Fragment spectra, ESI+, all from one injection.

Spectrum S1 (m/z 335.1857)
335.1851	100 = C19H27O5+ (precursor)
233.1174	88 = C14H17O3+ (C5H10O2 lost)
303.1590	58 = C18H23O4+ (CH4O lost)
97.0285	48 = C5H5O2+
317.1743	31 = C19H25O4+ (H2O lost)
257.1538	29 = C17H21O2+ (C2H6O3 lost)
205.1225	26 = C13H17O2+ (C6H10O3 lost)
243.1380	22 = C16H19O2+ (C3H8O3 lost)
119.0857	21 = C9H11+
285.1486	20 = C18H21O3+ (CH6O2 lost)
What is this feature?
Composition C19H27O5+; not identified further. (p = 1.00). RT 517 s.

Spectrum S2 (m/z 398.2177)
349.1649	100 = C19H25O6+ (CH7NO lost)
321.1701	60 = C18H25O5+ (C2H7NO2 lost)
363.1799	59 = C20H27O6+ (H2O + NH3 lost)
331.1538	56 = C19H23O5+ (CH9NO2 lost)
381.1916	55 = C20H29O7+ (NH3 lost)
303.1592	54 = C18H23O4+ (C2H9NO3 lost)
289.1436	45 = C17H21O4+ (C3H11NO3 lost)
271.1329	44 = C17H19O3+ (C3H13NO4 lost)
117.0548	36 = C5H9O3+
243.1387	36
Identity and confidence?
C20H32NO7+; most likely C20H28O7 as [M+NH4]+. No structure assigned. (p = 0.94). RT 517 s.

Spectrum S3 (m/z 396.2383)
165.0912	100 = C10H13O2+
83.0494	95 = C5H7O+
95.0492	59 = C6H7O+
139.1119	41 = C9H15O+
121.1013	41 = C9H13+
95.0856	36 = C7H11+
179.1432	28 = C12H19O+
93.0700	22 = C7H9+
361.2015	22 = C21H29O5+ (H2O + NH3 lost)
378.2296	22
What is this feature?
Composition C21H34NO6+; not identified further. (p = 1.00). RT 517 s.

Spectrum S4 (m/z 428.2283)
379.1754	100 = C20H27O7+ (CH7NO lost)
361.1645	79 = C20H25O6+ (CH9NO2 lost)
333.1697	76 = C19H25O5+ (C2H9NO3 lost)
301.1439	70 = C18H21O4+ (C3H13NO4 lost)
393.1906	62 = C21H29O7+ (H2O + NH3 lost)
319.1545	57 = C18H23O5+ (C3H11NO3 lost)
273.1487	54
347.1488	49 = C19H23O6+ (C2H11NO2 lost)
315.1592	47 = C19H23O4+ (C2H11NO4 lost)
95.0856	44 = C7H11+
What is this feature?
C21H34NO8+; most likely C21H30O8 as [M+NH4]+. No structure assigned. (p = 0.96). RT 518 s.

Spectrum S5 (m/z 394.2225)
377.1966	100 = C21H29O6+ (NH3 lost)
359.1855	97 = C21H27O5+ (H2O + NH3 lost)
345.1699	95 = C20H25O5+ (CH7NO lost)
299.1643	71 = C19H23O3+ (C2H9NO3 lost)
327.1595	70 = C20H23O4+ (CH9NO2 lost)
331.1908	66 = C20H27O4+ (CH5NO2 lost)
317.1753	56 = C19H25O4+ (C2H7NO2 lost)
140.0377	51
313.1801	47 = C20H25O3+ (CH7NO3 lost)
341.1748	45 = C21H25O4+ (2 H2O + NH3 lost)
What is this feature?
C21H32NO6+; most likely C21H28O6 as [M+NH4]+. No structure assigned. (p = 0.96). RT 519 s.

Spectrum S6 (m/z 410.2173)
315.1591	100 = C19H23O4+ (C2H9NO3 lost)
361.1647	91 = C20H25O6+ (CH7NO lost)
375.1797	87 = C21H27O6+ (H2O + NH3 lost)
393.1898	82
333.1700	75 = C19H25O5+ (C2H7NO2 lost)
343.1540	68 = C20H23O5+ (CH9NO2 lost)
347.1854	50 = C20H27O5+ (CH5NO2 lost)
301.1439	47 = C18H21O4+ (C3H11NO3 lost)
297.1488	42 = C19H21O3+ (C2H11NO4 lost)
255.1389	41
Best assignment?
C21H32NO7+; most likely C21H28O7 as [M+NH4]+. No structure assigned. (p = 0.96). RT 520 s.

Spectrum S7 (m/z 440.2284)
391.1766	100 = C21H27O7+ (CH7NO lost)
373.1645	73 = C21H25O6+ (CH9NO2 lost)
345.1701	69 = C20H25O5+ (C2H9NO3 lost)
405.1857	65
313.1437	57 = C19H21O4+ (C3H13NO4 lost)
363.1806	56 = C20H27O6+ (C2H7NO2 lost)
331.1545	54 = C19H23O5+ (C3H11NO3 lost)
423.2018	51 = C22H31O8+ (NH3 lost)
285.1490	49
239.1463	46
Annotation?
C22H34NO8+; most likely C22H30O8 as [M+NH4]+. No structure assigned. (p = 0.97). RT 521 s.

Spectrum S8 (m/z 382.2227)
347.1858	100 = C20H27O5+ (H2O + NH3 lost)
365.1963	79 = C20H29O6+ (NH3 lost)
333.1701	57 = C19H25O5+ (CH7NO lost)
319.1907	54 = C19H27O4+ (CH5NO2 lost)
287.1645	47 = C18H23O3+ (C2H9NO3 lost)
315.1594	41 = C19H23O4+ (CH9NO2 lost)
301.1799	40 = C19H25O3+ (CH7NO3 lost)
329.1750	40 = C20H25O4+ (2 H2O + NH3 lost)
269.1539	34 = C18H21O2+ (C2H11NO4 lost)
259.1697	31 = C17H23O2+ (C3H9NO4 lost)
Identity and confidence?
C20H32NO6+; most likely C20H28O6 as [M+NH4]+. No structure assigned. (p = 0.99). RT 521 s.

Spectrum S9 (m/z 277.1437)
121.0286	100 = C7H5O2+ (C9H16O2 lost)
151.0756	55 = C9H11O2+ (C7H10O2 lost)
201.1276	52 = C14H17O+ (C2H4O3 lost)
199.1119	39 = C14H15O+ (C2H6O3 lost)
277.1443	39 = C16H21O4+ (precursor)
81.0338	38 = C5H5O+ (C11H16O3 lost)
245.1183	37 = C15H17O3+ (CH4O lost)
123.0806	32 = C8H11O+ (C8H10O3 lost)
227.1071	24 = C15H15O2+ (CH6O2 lost)
217.1230	23 = C14H17O2+ (C2H4O2 lost)
Annotation?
Composition C16H21O4+; not identified further. (p = 1.00). RT 523 s.

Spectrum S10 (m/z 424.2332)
389.1964	100 = C22H29O6+ (H2O + NH3 lost)
329.1752	86 = C20H25O4+ (C2H9NO3 lost)
375.1808	75 = C21H27O6+ (CH7NO lost)
407.2103	68
357.1703	67 = C21H25O5+ (CH9NO2 lost)
347.1858	56 = C20H27O5+ (C2H7NO2 lost)
315.1595	54 = C19H23O4+ (C3H11NO3 lost)
269.1537	53
297.1490	52 = C19H21O3+ (C3H13NO4 lost)
361.2017	50 = C21H29O5+ (CH5NO2 lost)
What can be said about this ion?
C22H34NO7+; most likely C22H30O7 as [M+NH4]+. No structure assigned. (p = 0.97). RT 523 s.

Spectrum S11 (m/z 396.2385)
361.2017	100 = C21H29O5+ (H2O + NH3 lost)
329.1753	89 = C20H25O4+ (CH9NO2 lost)
347.1488	77
347.1859	76 = C20H27O5+ (CH7NO lost)
379.1744	72
379.2132	68 = C21H31O6+ (NH3 lost)
301.1800	64 = C19H25O3+ (C2H9NO3 lost)
195.1218	62
361.1635	58
319.1538	58 = C18H23O5+ (C3H11NO lost)
Annotation?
C21H34NO6+; most likely C21H30O6 as [M+NH4]+. No structure assigned. (p = 0.96). RT 524 s.

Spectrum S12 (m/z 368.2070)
333.1698	100 = C19H25O5+ (H2O + NH3 lost)
351.1804	96 = C19H27O6+ (NH3 lost)
319.1544	86 = C18H23O5+ (CH7NO lost)
273.1488	80 = C17H21O3+ (C2H9NO3 lost)
333.2067	57
305.1749	55 = C18H25O4+ (CH5NO2 lost)
301.1438	55 = C18H21O4+ (CH9NO2 lost)
291.1592	53 = C17H23O4+ (C2H7NO2 lost)
245.1540	38 = C16H21O2+ (C3H9NO4 lost)
259.1334	37 = C16H19O3+ (C3H11NO3 lost)
Best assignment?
C19H30NO6+; most likely C19H26O6 as [M+NH4]+. No structure assigned. (p = 0.96). RT 524 s.

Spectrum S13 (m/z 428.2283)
379.1751	100 = C20H27O7+ (CH7NO lost)
333.1696	73 = C19H25O5+ (C2H9NO3 lost)
361.1648	67 = C20H25O6+ (CH9NO2 lost)
301.1438	66 = C18H21O4+ (C3H13NO4 lost)
393.1889	60
273.1489	52
107.0857	51 = C8H11+
165.0913	50 = C10H13O2+
329.1382	49 = C19H21O5+ (C2H13NO3 lost)
347.1487	47 = C19H23O6+ (C2H11NO2 lost)
Annotation?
C21H34NO8+; most likely C21H30O8 as [M+NH4]+. No structure assigned. (p = 0.96). RT 525 s.

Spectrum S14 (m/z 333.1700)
333.1682	100 = C19H25O5+ (precursor)
301.1441	26 = C18H21O4+ (CH4O lost)
315.1959	22
273.1489	21 = C17H21O3+ (C2H4O2 lost)
241.1224	18 = C16H17O2+ (C3H8O3 lost)
315.1590	18 = C19H23O4+ (H2O lost)
255.1384	17 = C17H19O2+ (C2H6O3 lost)
107.0856	16 = C8H11+
119.0858	15 = C9H11+
135.0805	15 = C9H11O+ (C10H14O4 lost)
Which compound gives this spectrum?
Composition C19H25O5+; not identified further. (p = 1.00). RT 525 s.

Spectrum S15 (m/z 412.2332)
363.1809	100 = C20H27O6+ (CH7NO lost)
345.1697	87 = C20H25O5+ (CH9NO2 lost)
377.1963	75 = C21H29O6+ (H2O + NH3 lost)
317.1748	73 = C19H25O4+ (C2H9NO3 lost)
363.1427	67
285.1487	63 = C18H21O3+ (C3H13NO4 lost)
395.2124	62
299.1645	60 = C19H23O3+ (C2H11NO4 lost)
303.1592	56 = C18H23O4+ (C3H11NO3 lost)
257.1537	48
Annotation?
C21H34NO7+; most likely C21H30O7 as [M+NH4]+. No structure assigned. (p = 0.99). RT 526 s.

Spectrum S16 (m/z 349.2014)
349.2012	100 = C20H29O5+ (precursor)
331.1907	80 = C20H27O4+ (H2O lost)
271.1693	56 = C18H23O2+ (C2H6O3 lost)
157.1013	50 = C12H13+ (C8H16O5 lost)
107.0856	48 = C8H11+
159.1170	48 = C12H15+ (C8H14O5 lost)
317.1750	48 = C19H25O4+ (CH4O lost)
229.1225	48 = C15H17O2+ (C5H12O3 lost)
271.1329	47 = C17H19O3+ (C3H10O2 lost)
317.1389	46
Best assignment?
Composition C20H29O5+; not identified further. (p = 1.00). RT 527 s.

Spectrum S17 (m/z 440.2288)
391.1746	100 = C21H27O7+ (CH7NO lost)
405.1865	74
345.1698	73 = C20H25O5+ (C2H9NO3 lost)
373.1636	65
313.1438	65 = C19H21O4+ (C3H13NO4 lost)
331.1545	63 = C19H23O5+ (C3H11NO3 lost)
285.1490	49
359.1491	47 = C20H23O6+ (C2H11NO2 lost)
107.0856	46 = C8H11+
363.1810	45 = C20H27O6+ (C2H7NO2 lost)
What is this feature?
C22H34NO8+; most likely C22H30O8 as [M+NH4]+. No structure assigned. (p = 0.95). RT 527 s.

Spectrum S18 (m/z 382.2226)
347.1857	100 = C20H27O5+ (H2O + NH3 lost)
365.1964	69 = C20H29O6+ (NH3 lost)
333.1700	62 = C19H25O5+ (CH7NO lost)
287.1643	53 = C18H23O3+ (C2H9NO3 lost)
315.1592	46 = C19H23O4+ (CH9NO2 lost)
319.1907	37 = C19H27O4+ (CH5NO2 lost)
305.1749	33 = C18H25O4+ (C2H7NO2 lost)
269.1536	30 = C18H21O2+ (C2H11NO4 lost)
329.1750	29 = C20H25O4+ (2 H2O + NH3 lost)
301.1802	28 = C19H25O3+ (CH7NO3 lost)
Best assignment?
C20H32NO6+; most likely C20H28O6 as [M+NH4]+. No structure assigned. (p = 0.97). RT 528 s.

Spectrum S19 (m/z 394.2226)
359.1858	100 = C21H27O5+ (H2O + NH3 lost)
345.1700	96 = C20H25O5+ (CH7NO lost)
377.1964	88 = C21H29O6+ (NH3 lost)
299.1642	72 = C19H23O3+ (C2H9NO3 lost)
327.1597	60 = C20H23O4+ (CH9NO2 lost)
317.1751	45 = C19H25O4+ (C2H7NO2 lost)
331.1909	44 = C20H27O4+ (CH5NO2 lost)
313.1801	34 = C20H25O3+ (CH7NO3 lost)
271.1696	33 = C18H23O2+ (C3H9NO4 lost)
285.1488	31 = C18H21O3+ (C3H11NO3 lost)
What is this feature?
C21H32NO6+; most likely C21H28O6 as [M+NH4]+. No structure assigned. (p = 0.96). RT 529 s.

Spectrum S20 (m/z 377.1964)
377.1963	100 = C21H29O6+ (precursor)
299.1643	88 = C19H23O3+ (C2H6O3 lost)
119.0857	72 = C9H11+
327.1595	72 = C20H23O4+ (CH6O2 lost)
345.1705	66 = C20H25O5+ (CH4O lost)
133.1014	66 = C10H13+
107.0856	59 = C8H11+
359.1856	58 = C21H27O5+ (H2O lost)
145.1015	56 = C11H13+
281.1538	55 = C19H21O2+ (C2H8O4 lost)
Annotation?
Composition C21H29O6+; not identified further. Likely class: Prenol lipids. (p = 1.00). RT 530 s.

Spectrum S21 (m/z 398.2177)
349.1649	100 = C19H25O6+ (CH7NO lost)
303.1593	70 = C18H23O4+ (C2H9NO3 lost)
331.1540	62 = C19H23O5+ (CH9NO2 lost)
271.1333	61 = C17H19O3+ (C3H13NO4 lost)
363.1799	58 = C20H27O6+ (H2O + NH3 lost)
381.1920	57 = C20H29O7+ (NH3 lost)
289.1438	55 = C17H21O4+ (C3H11NO3 lost)
321.1700	46 = C18H25O5+ (C2H7NO2 lost)
317.1388	44 = C18H21O5+ (C2H11NO2 lost)
229.1234	44
Which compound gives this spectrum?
C20H32NO7+; most likely C20H28O7 as [M+NH4]+. No structure assigned. (p = 0.93). RT 531 s.

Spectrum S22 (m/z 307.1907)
289.1803	100 = C18H25O3+ (H2O lost)
307.1906	78 = C18H27O4+ (precursor)
187.1118	69 = C13H15O+ (C5H12O3 lost)
95.0856	59 = C7H11+
247.1329	55 = C15H19O3+ (C3H8O lost)
275.1280	55
215.1070	54
159.1171	54 = C12H15+ (C6H12O4 lost)
229.1226	52 = C15H17O2+ (C3H10O2 lost)
231.1383	50 = C15H19O2+ (C3H8O2 lost)
What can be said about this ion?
Composition C18H27O4+; not identified further. (p = 1.00). RT 531 s.

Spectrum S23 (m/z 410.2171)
361.1646	100 = C20H25O6+ (CH7NO lost)
315.1590	79 = C19H23O4+ (C2H9NO3 lost)
375.1795	77
393.1896	68
375.2549	67
343.1537	57 = C20H23O5+ (CH9NO2 lost)
333.1699	54 = C19H25O5+ (C2H7NO2 lost)
301.1439	47 = C18H21O4+ (C3H11NO3 lost)
275.1279	46 = C16H19O4+ (C5H13NO3 lost)
95.0856	45 = C7H11+
Best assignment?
C21H32NO7+; most likely C21H28O7 as [M+NH4]+. No structure assigned. (p = 0.94). RT 533 s.

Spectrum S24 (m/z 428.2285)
379.1753	100 = C20H27O7+ (CH7NO lost)
361.1646	73 = C20H25O6+ (CH9NO2 lost)
333.1698	69 = C19H25O5+ (C2H9NO3 lost)
301.1440	64 = C18H21O4+ (C3H13NO4 lost)
273.1486	60
393.1874	54
319.1543	52 = C18H23O5+ (C3H11NO3 lost)
347.1487	51 = C19H23O6+ (C2H11NO2 lost)
315.1593	46 = C19H23O4+ (C2H11NO4 lost)
269.1177	44
Annotation?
C21H34NO8+; most likely C21H30O8 as [M+NH4]+. No structure assigned. (p = 0.96). RT 533 s.

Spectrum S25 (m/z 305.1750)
305.1748	100 = C18H25O4+ (precursor)
287.1644	72 = C18H23O3+ (H2O lost)
121.1013	46 = C9H13+ (C9H12O4 lost)
259.1696	46 = C17H23O2+ (CH2O2 lost)
203.1434	41 = C14H19O+ (C4H6O3 lost)
245.1540	40 = C16H21O2+ (C2H4O2 lost)
107.0856	34 = C8H11+ (C10H14O4 lost)
221.1540	31 = C14H21O2+ (C4H4O2 lost)
159.1172	31 = C12H15+ (C6H10O4 lost)
171.1170	28 = C13H15+ (C5H10O4 lost)
Identity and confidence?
Composition C18H25O4+; not identified further. (p = 1.00). RT 534 s.

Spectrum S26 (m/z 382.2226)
347.1856	100 = C20H27O5+ (H2O + NH3 lost)
333.1698	86 = C19H25O5+ (CH7NO lost)
365.1963	77 = C20H29O6+ (NH3 lost)
287.1643	70 = C18H23O3+ (C2H9NO3 lost)
315.1593	62 = C19H23O4+ (CH9NO2 lost)
301.1802	49 = C19H25O3+ (CH7NO3 lost)
319.1906	46 = C19H27O4+ (CH5NO2 lost)
305.1747	44 = C18H25O4+ (C2H7NO2 lost)
269.1537	40 = C18H21O2+ (C2H11NO4 lost)
329.1749	39 = C20H25O4+ (2 H2O + NH3 lost)
Which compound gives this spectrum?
C20H32NO6+; most likely C20H28O6 as [M+NH4]+. No structure assigned. (p = 0.98). RT 534 s.

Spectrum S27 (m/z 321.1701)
321.1695	100 = C18H25O5+ (precursor)
289.1436	80 = C17H21O4+ (CH4O lost)
229.1224	57 = C15H17O2+ (C3H8O3 lost)
215.1071	53 = C14H15O2+ (C4H10O3 lost)
243.1384	53 = C16H19O2+ (C2H6O3 lost)
107.0856	50 = C8H11+
173.0961	47 = C12H13O+ (C6H12O4 lost)
261.1490	45 = C16H21O3+ (C2H4O2 lost)
201.1277	45 = C14H17O+ (C4H8O4 lost)
303.1591	44 = C18H23O4+ (H2O lost)
Annotation?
Composition C18H25O5+; not identified further. (p = 0.99). RT 534 s.

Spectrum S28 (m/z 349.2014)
349.2007	100 = C20H29O5+ (precursor)
331.1907	63 = C20H27O4+ (H2O lost)
107.0856	45 = C8H11+
271.1696	44 = C18H23O2+ (C2H6O3 lost)
317.1754	44 = C19H25O4+ (CH4O lost)
121.1012	40 = C9H13+
157.1015	38 = C12H13+ (C8H16O5 lost)
271.1330	38 = C17H19O3+ (C3H10O2 lost)
229.1228	38 = C15H17O2+ (C5H12O3 lost)
317.1385	38
What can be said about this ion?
Composition C20H29O5+; not identified further. (p = 1.00). RT 534 s.

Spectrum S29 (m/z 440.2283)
391.1751	100 = C21H27O7+ (CH7NO lost)
345.1696	66 = C20H25O5+ (C2H9NO3 lost)
373.1642	63 = C21H25O6+ (CH9NO2 lost)
313.1434	60 = C19H21O4+ (C3H13NO4 lost)
331.1541	53 = C19H23O5+ (C3H11NO3 lost)
285.1486	52
107.0856	49 = C8H11+
363.1804	47 = C20H27O6+ (C2H7NO2 lost)
405.1847	46
423.2007	46 = C22H31O8+ (NH3 lost)
Identity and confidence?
C22H34NO8+; most likely C22H30O8 as [M+NH4]+. No structure assigned. (p = 0.93). RT 535 s.

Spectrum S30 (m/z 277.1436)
203.1068	100 = C13H15O2+ (C3H6O2 lost)
149.0599	24 = C9H9O2+ (C7H12O2 lost)
277.1439	21 = C16H21O4+ (precursor)
107.0493	10 = C7H7O+ (C9H14O3 lost)
135.0806	6 = C9H11O+ (C7H10O3 lost)
81.0337	6 = C5H5O+ (C11H16O3 lost)
185.0963	6 = C13H13O+ (C3H8O3 lost)
161.0963	6 = C11H13O+ (C5H8O3 lost)
217.1226	4 = C14H17O2+ (C2H4O2 lost)
199.1120	4 = C14H15O+ (C2H6O3 lost)
Best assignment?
Composition C16H21O4+; not identified further. (p = 1.00). RT 536 s.

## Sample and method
Source given for the study: Ocean Environmental Samples
MS platform: Q Exactive
This injection: method: Q Exactive
Dataset: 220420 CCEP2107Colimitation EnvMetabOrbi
Tags: Ocean
MassIVE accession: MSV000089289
